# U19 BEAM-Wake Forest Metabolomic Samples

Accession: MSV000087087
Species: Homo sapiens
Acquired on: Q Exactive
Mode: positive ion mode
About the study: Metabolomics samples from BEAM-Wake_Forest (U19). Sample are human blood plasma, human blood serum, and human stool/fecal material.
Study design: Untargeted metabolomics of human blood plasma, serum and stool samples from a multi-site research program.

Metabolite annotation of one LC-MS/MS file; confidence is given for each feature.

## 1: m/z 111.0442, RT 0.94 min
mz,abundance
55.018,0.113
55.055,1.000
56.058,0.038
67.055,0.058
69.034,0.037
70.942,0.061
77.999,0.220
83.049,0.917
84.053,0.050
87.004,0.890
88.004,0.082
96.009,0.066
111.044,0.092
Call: The ion is C6H7O2+. Possibly formed in the source.
Fragment ions: 55.018 = C3H3O+ (loss of C3H4O); 55.055 = C4H7+ (loss of C2O2); 67.055 = C5H7+ (loss of CO2); 83.049 = C5H7O+ (loss of CO); 111.044 = C6H7O2+ precursor

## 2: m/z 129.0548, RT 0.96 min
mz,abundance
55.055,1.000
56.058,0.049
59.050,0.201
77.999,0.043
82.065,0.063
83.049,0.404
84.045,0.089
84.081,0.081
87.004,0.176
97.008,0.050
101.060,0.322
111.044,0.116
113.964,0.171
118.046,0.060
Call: The ion is C6H9O3+. Possibly formed in the source.
Fragment ions: 55.055 = C4H7+ (loss of C2H2O3); 59.050 = C3H7O+ (loss of C3H2O2); 83.049 = C5H7O+ (loss of CH2O2); 101.060 = C5H9O2+ (loss of CO); 111.044 = C6H7O2+ (loss of H2O)

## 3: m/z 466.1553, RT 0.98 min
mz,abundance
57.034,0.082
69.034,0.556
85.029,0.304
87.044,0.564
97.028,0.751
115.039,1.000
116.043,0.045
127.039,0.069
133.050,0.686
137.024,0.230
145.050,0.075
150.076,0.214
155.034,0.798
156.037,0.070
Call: The ion is C18H28NO13+.
Fragment ions: 57.034 = C3H5O+; 69.034 = C4H5O+; 85.029 = C4H5O2+; 87.044 = C4H7O2+; 97.028 = C5H5O2+; 115.039 = C5H7O3+; 127.039 = C6H7O3+; 133.050 = C5H9O4+; 137.024 = C7H5O3+; 145.050 = C6H9O4+; 150.076 = C5H12NO4+; 155.034 = C7H7O4+

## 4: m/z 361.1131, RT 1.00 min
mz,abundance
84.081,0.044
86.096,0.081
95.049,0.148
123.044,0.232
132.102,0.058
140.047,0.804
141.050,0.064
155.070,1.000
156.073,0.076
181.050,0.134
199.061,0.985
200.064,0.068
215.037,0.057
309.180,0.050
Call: Ion C15H21O10+, likely [M+H]+ of C15H20O10; structure open. Likely class: Tannins.
Fragment ions: 95.049 = C6H7O+; 123.044 = C7H7O2+; 140.047 = C7H8O3+•; 155.070 = C8H11O3+; 181.050 = C9H9O4+ (loss of C6H12O6); 199.061 = C9H11O5+ (loss of C6H10O5)
Ranked candidates for C15H20O10 [M+H]+: Benzoic acid + 1O, 2MeO, O-Hex, COc1cc(C(=O)OC2OC(CO)C(O)C(O)C2O)cc(OC)c1O: 0.29; Glucosyringic acid, COc1cc(C(=O)O)cc(OC)c1OC1OC(CO)C(O)C(O)C1O: 0.13; something else: 0.58

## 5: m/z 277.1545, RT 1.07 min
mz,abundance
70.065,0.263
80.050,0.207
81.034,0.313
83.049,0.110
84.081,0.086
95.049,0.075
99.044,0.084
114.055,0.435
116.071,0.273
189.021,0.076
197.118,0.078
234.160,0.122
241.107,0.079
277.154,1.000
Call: Ion formula probably C15H21N2O3+.
Fragment ions: 70.065 = C4H8N+; 80.050 = C5H6N+ (loss of C10H15NO3); 81.034 = C5H5O+ (loss of C10H16N2O2); 83.049 = C5H7O+ (loss of C10H14N2O2); 84.081 = C5H10N+ (loss of C10H11NO3); 95.049 = C6H7O+ (loss of C9H14N2O2); 99.044 = C5H7O2+ (loss of C10H14N2O); 114.055 = C5H8NO2+ (loss of C10H13NO); 116.071 = C5H10NO2+ (loss of C10H11NO); 197.118 = C11H17O3+ (loss of C4H4N2); 277.154 = C15H21N2O3+ precursor

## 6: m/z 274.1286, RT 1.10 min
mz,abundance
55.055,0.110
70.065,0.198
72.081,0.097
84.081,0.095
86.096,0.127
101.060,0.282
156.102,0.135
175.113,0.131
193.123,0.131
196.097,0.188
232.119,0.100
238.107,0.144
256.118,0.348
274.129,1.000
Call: The ion is C12H20NO6+.
Fragment ions: 55.055 = C4H7+; 70.065 = C4H8N+; 72.081 = C4H10N+; 84.081 = C5H10N+ (loss of C7H10O6); 86.096 = C5H12N+ (loss of C7H8O6); 101.060 = C5H9O2+ (loss of C7H11NO4); 156.102 = C8H14NO2+ (loss of C4H6O4); 196.097 = C10H14NO3+ (loss of C2H6O3); 232.119 = C10H18NO5+ (loss of C2H2O); 238.107 = C12H16NO4+ (loss of 2 H2O); 256.118 = C12H18NO5+ (loss of H2O); 274.129 = C12H20NO6+ precursor

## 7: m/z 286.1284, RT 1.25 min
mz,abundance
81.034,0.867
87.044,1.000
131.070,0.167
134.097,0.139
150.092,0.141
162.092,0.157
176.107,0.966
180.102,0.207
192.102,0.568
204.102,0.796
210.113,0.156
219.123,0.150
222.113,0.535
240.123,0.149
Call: Ion C13H20NO6+, likely [M+H]+ of C13H19NO6; structure open.
Fragment ions: 81.034 = C5H5O+; 87.044 = C4H7O2+ (loss of C9H13NO4); 131.070 = C6H11O3+ (loss of C7H9NO3); 134.097 = C9H12N+ (loss of C4H8O6); 150.092 = C9H12NO+ (loss of C4H8O5); 162.092 = C10H12NO+ (loss of C3H8O5); 176.107 = C11H14NO+ (loss of C2H6O5); 180.102 = C10H14NO2+ (loss of C3H6O4); 192.102 = C11H14NO2+ (loss of C2H6O4); 204.102 = C12H14NO2+ (loss of CH6O4); 210.113 = C11H16NO3+ (loss of C2H4O3); 219.123 = C10H19O5+ (loss of C3HNO); 222.113 = C12H16NO3+ (loss of CH2O2 + H2O); 240.123 = C12H18NO4+ (loss of CH2O2)

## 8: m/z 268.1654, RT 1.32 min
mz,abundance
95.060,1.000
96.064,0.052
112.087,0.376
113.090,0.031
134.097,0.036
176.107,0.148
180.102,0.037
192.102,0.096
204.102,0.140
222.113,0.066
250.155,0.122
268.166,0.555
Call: Ion C13H22N3O3+, likely [M+H]+ of C13H21N3O3; structure open. Likely class: Fatty Acyls.
Fragment ions: 95.060 = C5H7N2+ (loss of C8H15NO3); 112.087 = C5H10N3+ (loss of C8H12O3); 176.107 = C11H14NO+ (loss of C2H8N2O2); 192.102 = C11H14NO2+ (loss of C2H8N2O); 204.102 = C12H14NO2+ (loss of CH8N2O); 222.113 = C12H16NO3+ (loss of CH6N2); 250.155 = C13H20N3O2+ (loss of H2O); 268.166 = C13H22N3O3+ precursor
Ranked candidates for C13H21N3O3 [M+H]+: O=C(O)CCCCCCC(=O)NCCc1cnc[nH]1 (in silico): 0.16; something else: 0.84

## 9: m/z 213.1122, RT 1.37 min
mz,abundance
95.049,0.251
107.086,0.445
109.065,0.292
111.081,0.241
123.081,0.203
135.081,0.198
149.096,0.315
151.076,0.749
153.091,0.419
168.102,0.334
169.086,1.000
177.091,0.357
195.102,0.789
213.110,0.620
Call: Not annotated.

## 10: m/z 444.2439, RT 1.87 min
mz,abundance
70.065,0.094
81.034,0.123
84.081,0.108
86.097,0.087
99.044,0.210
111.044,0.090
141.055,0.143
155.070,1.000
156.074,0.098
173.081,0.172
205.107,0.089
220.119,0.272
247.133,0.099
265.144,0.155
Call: The ion is C18H38NO11+. Likely class: Organooxygen compounds.
Fragment ions: 81.034 = C5H5O+; 99.044 = C5H7O2+; 111.044 = C6H7O2+; 141.055 = C7H9O3+; 155.070 = C8H11O3+; 173.081 = C8H13O4+; 205.107 = C9H17O5+; 220.119 = C9H18NO5+; 265.144 = C15H21O4+ (loss of C3H17NO7)

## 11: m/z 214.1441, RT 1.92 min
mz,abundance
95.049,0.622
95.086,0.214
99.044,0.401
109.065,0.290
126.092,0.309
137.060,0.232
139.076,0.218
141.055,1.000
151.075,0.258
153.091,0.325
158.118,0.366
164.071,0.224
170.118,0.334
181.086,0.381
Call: The ion is C11H20NO3+.
Fragment ions: 95.049 = C6H7O+ (loss of C5H13NO2); 95.086 = C7H11+ (loss of C4H9NO3); 99.044 = C5H7O2+ (loss of C6H13NO); 109.065 = C7H9O+ (loss of C4H11NO2); 137.060 = C8H9O2+ (loss of C3H11NO); 139.076 = C8H11O2+ (loss of C3H9NO); 141.055 = C7H9O3+ (loss of C4H11N); 151.075 = C9H11O2+ (loss of C2H9NO); 153.091 = C9H13O2+ (loss of C2H7NO); 158.118 = C8H16NO2+ (loss of C3H4O); 170.118 = C9H16NO2+ (loss of C2H4O)

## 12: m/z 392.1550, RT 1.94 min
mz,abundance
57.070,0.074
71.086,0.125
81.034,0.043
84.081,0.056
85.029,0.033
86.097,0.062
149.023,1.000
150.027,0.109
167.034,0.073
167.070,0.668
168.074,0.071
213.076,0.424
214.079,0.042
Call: Ion C16H26NO10+, likely [M+NH4]+ of C16H22O10; structure open. Likely class: Organooxygen compounds.
Fragment ions: 57.070 = C4H9+; 71.086 = C5H11+; 81.034 = C5H5O+; 149.023 = C8H5O3+; 167.034 = C8H7O4+; 167.070 = C9H11O3+; 213.076 = C10H13O5+ (loss of C6H13NO5)

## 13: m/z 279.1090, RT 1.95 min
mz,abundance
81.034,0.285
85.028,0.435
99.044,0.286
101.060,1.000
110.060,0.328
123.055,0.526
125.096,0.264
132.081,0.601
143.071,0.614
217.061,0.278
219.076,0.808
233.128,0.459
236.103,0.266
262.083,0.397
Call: Ion formula probably C12H15N4O4+.
Fragment ions: 81.034 = C5H5O+ (loss of C7H10N4O3); 85.028 = C4H5O2+ (loss of C8H10N4O2); 99.044 = C5H7O2+ (loss of C7H8N4O2); 101.060 = C5H9O2+ (loss of C7H6N4O2); 110.060 = C6H8NO+ (loss of C6H7N3O3); 123.055 = C6H7N2O+ (loss of C6H8N2O3); 125.096 = C8H13O+ (loss of C4H2N4O3); 132.081 = C9H10N+ (loss of C3H5N3O4); 143.071 = C7H11O3+ (loss of C5H4N4O); 217.061 = C11H9N2O3+ (loss of CH6N2O); 219.076 = C11H11N2O3+ (loss of CH4N2O); 236.103 = C11H14N3O3+ (loss of HNCO); 262.083 = C12H12N3O4+ (loss of NH3)

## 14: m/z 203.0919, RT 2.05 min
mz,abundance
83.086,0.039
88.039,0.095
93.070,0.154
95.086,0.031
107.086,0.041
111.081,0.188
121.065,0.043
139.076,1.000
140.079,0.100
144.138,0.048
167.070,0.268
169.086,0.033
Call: Ion C9H15O5+, likely [M+H]+ of C9H14O5; structure open.
Fragment ions: 93.070 = C7H9+ (loss of C2H6O5); 107.086 = C8H11+ (loss of CH4O5); 111.081 = C7H11O+ (loss of C2H4O4); 121.065 = C8H9O+ (loss of CH6O4); 139.076 = C8H11O2+ (loss of CH2O2 + H2O); 167.070 = C9H11O3+ (loss of 2 H2O)

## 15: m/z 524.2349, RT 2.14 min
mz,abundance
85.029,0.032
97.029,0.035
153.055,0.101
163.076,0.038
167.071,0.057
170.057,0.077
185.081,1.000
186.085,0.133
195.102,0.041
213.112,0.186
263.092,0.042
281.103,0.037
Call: Ion C22H38NO13+, likely [M+NH4]+ of C22H34O13; structure open.
Fragment ions: 153.055 = C8H9O3+; 167.071 = C9H11O3+; 185.081 = C9H13O4+; 195.102 = C11H15O3+; 213.112 = C11H17O4+; 263.092 = C14H15O5+

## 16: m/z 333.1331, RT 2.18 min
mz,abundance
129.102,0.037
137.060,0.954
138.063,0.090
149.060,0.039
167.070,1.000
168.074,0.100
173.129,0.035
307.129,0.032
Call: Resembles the [M+H]+ spectrum of Epiafzelechin Trimethyl Ether (COc1ccc(C2Oc3cc(OC)cc(OC)c3CC2O)cc1, m/z 317.1384); the precursor differs by +O. Likely C18H20O6, observed as [M+H]+. The link is tentative.
Fragment ions: 137.060 = C8H9O2+ (loss of C10H12O4); 167.070 = C9H11O3+ (loss of C9H10O3)

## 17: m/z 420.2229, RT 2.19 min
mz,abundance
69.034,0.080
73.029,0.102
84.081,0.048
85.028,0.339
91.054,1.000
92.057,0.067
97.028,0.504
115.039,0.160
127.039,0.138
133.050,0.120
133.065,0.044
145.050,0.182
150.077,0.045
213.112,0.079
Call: Ion C19H34NO9+, likely [M+NH4]+ of C19H30O9; structure open.
Fragment ions: 69.034 = C4H5O+; 73.029 = C3H5O2+; 85.028 = C4H5O2+; 91.054 = C7H7+; 97.028 = C5H5O2+; 115.039 = C5H7O3+; 127.039 = C6H7O3+; 133.050 = C5H9O4+; 133.065 = C9H9O+; 145.050 = C6H9O4+; 150.077 = C5H12NO4+; 213.112 = C11H17O4+

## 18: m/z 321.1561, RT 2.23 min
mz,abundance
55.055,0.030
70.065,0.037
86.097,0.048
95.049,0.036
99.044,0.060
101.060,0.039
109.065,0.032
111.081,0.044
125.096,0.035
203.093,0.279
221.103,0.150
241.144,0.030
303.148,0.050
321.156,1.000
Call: Ion formula probably C15H21N4O4+.
Fragment ions: 55.055 = C4H7+; 70.065 = C4H8N+; 86.097 = C5H12N+; 95.049 = C6H7O+; 99.044 = C5H7O2+; 101.060 = C5H9O2+; 109.065 = C7H9O+; 111.081 = C7H11O+; 125.096 = C8H13O+ (loss of C7H8N4O3); 203.093 = C10H11N4O+ (loss of C5H10O3); 221.103 = C10H13N4O2+ (loss of C5H8O2); 321.156 = C15H21N4O4+ precursor

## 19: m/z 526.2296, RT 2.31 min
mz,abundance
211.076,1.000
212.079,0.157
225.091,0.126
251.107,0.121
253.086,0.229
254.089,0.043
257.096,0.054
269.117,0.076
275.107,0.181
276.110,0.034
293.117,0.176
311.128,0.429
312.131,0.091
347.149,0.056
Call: Ion C25H36NO11+, likely [M+NH4]+ of C25H32O11; structure open. Likely class: Diarylheptanoids.
Fragment ions: 211.076 = C14H11O2+; 225.091 = C15H13O2+; 251.107 = C17H15O2+; 253.086 = C16H13O3+; 257.096 = C19H13O+; 269.117 = C17H17O3+; 275.107 = C19H15O2+; 347.149 = C19H23O6+ (loss of C6H13NO5)

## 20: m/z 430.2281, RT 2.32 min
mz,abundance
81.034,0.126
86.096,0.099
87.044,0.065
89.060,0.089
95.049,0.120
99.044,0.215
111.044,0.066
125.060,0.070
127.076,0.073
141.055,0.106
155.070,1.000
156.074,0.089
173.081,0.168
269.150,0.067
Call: Ion C17H36NO11+, likely [M+NH4]+ of C17H32O11; structure open. Likely class: Organooxygen compounds.
Fragment ions: 81.034 = C5H5O+; 87.044 = C4H7O2+; 89.060 = C4H9O2+; 95.049 = C6H7O+; 99.044 = C5H7O2+; 111.044 = C6H7O2+; 125.060 = C7H9O2+; 127.076 = C7H11O2+; 141.055 = C7H9O3+; 155.070 = C8H11O3+; 173.081 = C8H13O4+

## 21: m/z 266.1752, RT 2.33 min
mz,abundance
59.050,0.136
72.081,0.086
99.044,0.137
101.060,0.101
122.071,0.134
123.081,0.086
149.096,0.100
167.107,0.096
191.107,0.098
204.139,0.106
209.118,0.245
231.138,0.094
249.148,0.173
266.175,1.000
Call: The ion is C15H24NO3+.
Fragment ions: 59.050 = C3H7O+; 72.081 = C4H10N+ (loss of C11H14O3); 99.044 = C5H7O2+ (loss of C10H17NO); 101.060 = C5H9O2+ (loss of C10H15NO); 123.081 = C8H11O+ (loss of C7H13NO2); 149.096 = C10H13O+ (loss of C5H11NO2); 167.107 = C10H15O2+ (loss of C5H9NO); 191.107 = C12H15O2+ (loss of C3H9NO); 204.139 = C13H18NO+ (loss of C2H6O2); 209.118 = C12H17O3+ (loss of C3H7N); 231.138 = C15H19O2+ (loss of H2O + NH3); 249.148 = C15H21O3+ (loss of NH3); 266.175 = C15H24NO3+ precursor

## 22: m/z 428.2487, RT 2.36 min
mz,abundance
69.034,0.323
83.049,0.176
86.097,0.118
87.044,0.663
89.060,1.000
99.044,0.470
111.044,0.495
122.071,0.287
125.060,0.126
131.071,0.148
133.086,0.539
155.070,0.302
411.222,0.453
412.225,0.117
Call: Ion C18H38NO10+, likely [M+NH4]+ of C18H34O10; structure open.
Fragment ions: 69.034 = C4H5O+; 83.049 = C5H7O+; 87.044 = C4H7O2+; 89.060 = C4H9O2+; 99.044 = C5H7O2+; 111.044 = C6H7O2+; 125.060 = C7H9O2+; 131.071 = C6H11O3+; 133.086 = C6H13O3+; 155.070 = C8H11O3+; 411.222 = C18H35O10+ (loss of NH3)

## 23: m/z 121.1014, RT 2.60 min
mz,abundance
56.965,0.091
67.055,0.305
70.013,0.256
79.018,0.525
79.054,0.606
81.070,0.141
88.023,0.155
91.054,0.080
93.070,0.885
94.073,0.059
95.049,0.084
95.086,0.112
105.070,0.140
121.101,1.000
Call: The ion is C9H13+.
Fragment ions: 67.055 = C5H7+ (loss of C4H6); 79.054 = C6H7+ (loss of C3H6); 81.070 = C6H9+ (loss of C3H4); 91.054 = C7H7+ (loss of C2H6); 93.070 = C7H9+ (loss of C2H4); 95.086 = C7H11+ (loss of C2H2); 105.070 = C8H9+ (loss of CH4); 121.101 = C9H13+ precursor

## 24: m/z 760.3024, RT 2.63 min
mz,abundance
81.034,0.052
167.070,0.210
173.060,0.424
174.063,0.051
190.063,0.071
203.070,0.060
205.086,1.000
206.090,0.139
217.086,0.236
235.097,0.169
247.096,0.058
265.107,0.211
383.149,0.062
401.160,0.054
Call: Neutral formula C34H46O18 ([M+NH4]+); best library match Eleutheroside E, SMILES COc1cc(C2OCC3C(c4cc(OC)c(OC5OC(CO)C(O)C(O)C5O)c(OC)c4)OCC23)cc(OC)c1OC1OC(CO)C(O)C(O)C1O. Isomers are not excluded. Belongs to Lignans, neolignans and related compounds > Lignan glycosides.
Fragment ions: 81.034 = C5H5O+; 167.070 = C9H11O3+; 173.060 = C11H9O2+; 203.070 = C12H11O3+; 205.086 = C12H13O3+; 217.086 = C13H13O3+; 235.097 = C13H15O4+; 247.096 = C14H15O4+; 265.107 = C14H17O5+; 383.149 = C22H23O6+; 401.160 = C22H25O7+

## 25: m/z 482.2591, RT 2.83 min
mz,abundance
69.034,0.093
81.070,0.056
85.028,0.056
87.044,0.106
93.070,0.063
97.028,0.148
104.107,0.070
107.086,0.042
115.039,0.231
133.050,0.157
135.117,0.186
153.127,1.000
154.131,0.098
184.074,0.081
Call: The ion is C21H40NO11+.
Fragment ions: 69.034 = C4H5O+; 81.070 = C6H9+; 85.028 = C4H5O2+; 87.044 = C4H7O2+; 93.070 = C7H9+; 97.028 = C5H5O2+; 107.086 = C8H11+; 115.039 = C5H7O3+; 133.050 = C5H9O4+; 135.117 = C10H15+; 153.127 = C10H17O+

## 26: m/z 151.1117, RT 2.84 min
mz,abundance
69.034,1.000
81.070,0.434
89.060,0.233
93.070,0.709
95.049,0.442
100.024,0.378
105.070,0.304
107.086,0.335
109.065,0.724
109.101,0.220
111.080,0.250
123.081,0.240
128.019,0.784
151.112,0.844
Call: The ion is C10H15O+.
Fragment ions: 69.034 = C4H5O+ (loss of C6H10); 81.070 = C6H9+ (loss of C4H6O); 93.070 = C7H9+ (loss of C3H6O); 95.049 = C6H7O+ (loss of C4H8); 105.070 = C8H9+ (loss of C2H6O); 107.086 = C8H11+ (loss of C2H4O); 109.065 = C7H9O+ (loss of C3H6); 109.101 = C8H13+ (loss of C2H2O); 111.080 = C7H11O+ (loss of C3H4); 123.081 = C8H11O+ (loss of C2H4); 151.112 = C10H15O+ precursor

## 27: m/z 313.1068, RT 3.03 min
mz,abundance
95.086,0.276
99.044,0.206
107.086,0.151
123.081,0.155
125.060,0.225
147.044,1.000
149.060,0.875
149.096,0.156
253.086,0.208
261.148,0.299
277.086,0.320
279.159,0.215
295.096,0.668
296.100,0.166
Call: The ion is C18H17O5+.
Fragment ions: 95.086 = C7H11+; 99.044 = C5H7O2+; 107.086 = C8H11+; 123.081 = C8H11O+ (loss of C10H6O4); 125.060 = C7H9O2+ (loss of C11H8O3); 147.044 = C9H7O2+ (loss of C9H10O3); 149.060 = C9H9O2+ (loss of C9H8O3); 149.096 = C10H13O+ (loss of C8H4O4); 253.086 = C16H13O3+ (loss of C2H4O2); 277.086 = C18H13O3+ (loss of 2 H2O); 295.096 = C18H15O4+ (loss of H2O)

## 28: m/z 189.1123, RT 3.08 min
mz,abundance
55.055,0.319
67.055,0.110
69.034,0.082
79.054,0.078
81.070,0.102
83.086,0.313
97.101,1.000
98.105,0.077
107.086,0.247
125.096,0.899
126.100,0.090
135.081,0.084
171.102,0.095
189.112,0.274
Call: Ion C9H17O4+, likely [M+H]+ of C9H16O4; structure open. Likely class: Fatty Acyls.
Fragment ions: 55.055 = C4H7+ (loss of C5H10O4); 67.055 = C5H7+ (loss of C4H10O4); 69.034 = C4H5O+ (loss of C5H12O3); 79.054 = C6H7+ (loss of C3H10O4); 81.070 = C6H9+ (loss of C3H8O4); 83.086 = C6H11+ (loss of C3H6O4); 97.101 = C7H13+ (loss of C2H4O4); 107.086 = C8H11+ (loss of CH6O4); 125.096 = C8H13O+ (loss of CH2O2 + H2O); 135.081 = C9H11O+ (loss of 3 H2O); 171.102 = C9H15O3+ (loss of H2O); 189.112 = C9H17O4+ precursor
Ranked candidates for C9H16O4 [M+H]+: Azelaic acid, O=C(O)CCCCCCCC(=O)O: 0.25; 3-ethylheptanedioic acid, CCC(CCCC(=O)O)CC(=O)O: 0.03; 3,4-dimethylheptanedioic acid, CC(CCC(=O)O)C(C)CC(=O)O: 0.03; something else: 0.69

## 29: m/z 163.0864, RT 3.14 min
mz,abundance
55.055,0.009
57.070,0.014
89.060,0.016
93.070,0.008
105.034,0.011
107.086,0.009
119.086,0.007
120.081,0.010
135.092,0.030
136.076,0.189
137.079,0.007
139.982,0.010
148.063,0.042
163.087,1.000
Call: Ion C9H11N2O+, likely [M+H]+ of C9H10N2O; structure open.
Fragment ions: 55.055 = C4H7+ (loss of C5H4N2O); 93.070 = C7H9+ (loss of C2H2N2O); 105.034 = C7H5O+ (loss of C2H6N2); 107.086 = C8H11+ (loss of CN2O); 120.081 = C8H10N+ (loss of HNCO); 135.092 = C8H11N2+ (loss of CO); 136.076 = C8H10NO+ (loss of HCN); 148.063 = C8H8N2O+•; 163.087 = C9H11N2O+ precursor

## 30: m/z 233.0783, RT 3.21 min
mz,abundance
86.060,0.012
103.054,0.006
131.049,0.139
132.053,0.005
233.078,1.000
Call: The ion is C11H14NaO4+. This ion alone may not settle the call.
Fragment ions: 103.054 = C8H7+ (loss of C3H7NaO4); 131.049 = C9H7O+ (loss of C2H7NaO3); 233.078 = C11H14NaO4+ precursor

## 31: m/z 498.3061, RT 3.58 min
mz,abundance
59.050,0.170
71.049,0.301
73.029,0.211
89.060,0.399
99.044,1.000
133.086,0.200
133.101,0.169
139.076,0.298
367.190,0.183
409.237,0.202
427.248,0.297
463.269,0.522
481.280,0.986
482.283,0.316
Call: Ion C26H44NO8+, likely [M+NH4]+ of C26H40O8; structure open.
Fragment ions: 59.050 = C3H7O+; 71.049 = C4H7O+; 73.029 = C3H5O2+; 89.060 = C4H9O2+; 99.044 = C5H7O2+; 133.086 = C6H13O3+; 133.101 = C10H13+; 139.076 = C8H11O2+; 367.190 = C23H27O4+ (loss of C3H17NO4); 409.237 = C26H33O4+ (loss of H11NO4); 427.248 = C26H35O5+ (loss of H9NO3); 463.269 = C26H39O7+ (loss of H2O + NH3); 481.280 = C26H41O8+ (loss of NH3)

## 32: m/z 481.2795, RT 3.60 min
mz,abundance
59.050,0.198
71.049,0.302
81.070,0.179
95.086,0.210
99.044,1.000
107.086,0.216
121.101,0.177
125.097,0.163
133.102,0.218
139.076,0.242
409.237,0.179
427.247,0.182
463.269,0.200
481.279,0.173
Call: Ion formula probably C26H41O8+. Possibly an in-source product of 31.
Fragment ions: 59.050 = C3H7O+; 71.049 = C4H7O+; 81.070 = C6H9+; 95.086 = C7H11+; 99.044 = C5H7O2+; 107.086 = C8H11+; 121.101 = C9H13+; 125.097 = C8H13O+; 133.102 = C10H13+; 139.076 = C8H11O2+; 409.237 = C26H33O4+ (loss of H8O4); 427.247 = C26H35O5+ (loss of 3 H2O); 463.269 = C26H39O7+ (loss of H2O); 481.279 = C26H41O8+ precursor

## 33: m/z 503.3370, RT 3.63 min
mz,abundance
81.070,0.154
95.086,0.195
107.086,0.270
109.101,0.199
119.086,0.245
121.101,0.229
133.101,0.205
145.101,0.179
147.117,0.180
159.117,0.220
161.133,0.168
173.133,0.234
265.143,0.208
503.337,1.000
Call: The ion is C30H47O6+. Likely class: Prenol lipids.
Fragment ions: 81.070 = C6H9+; 95.086 = C7H11+; 107.086 = C8H11+; 109.101 = C8H13+; 119.086 = C9H11+; 121.101 = C9H13+; 133.101 = C10H13+; 145.101 = C11H13+; 147.117 = C11H15+; 159.117 = C12H15+; 161.133 = C12H17+; 173.133 = C13H17+; 265.143 = C15H21O4+; 503.337 = C30H47O6+ precursor
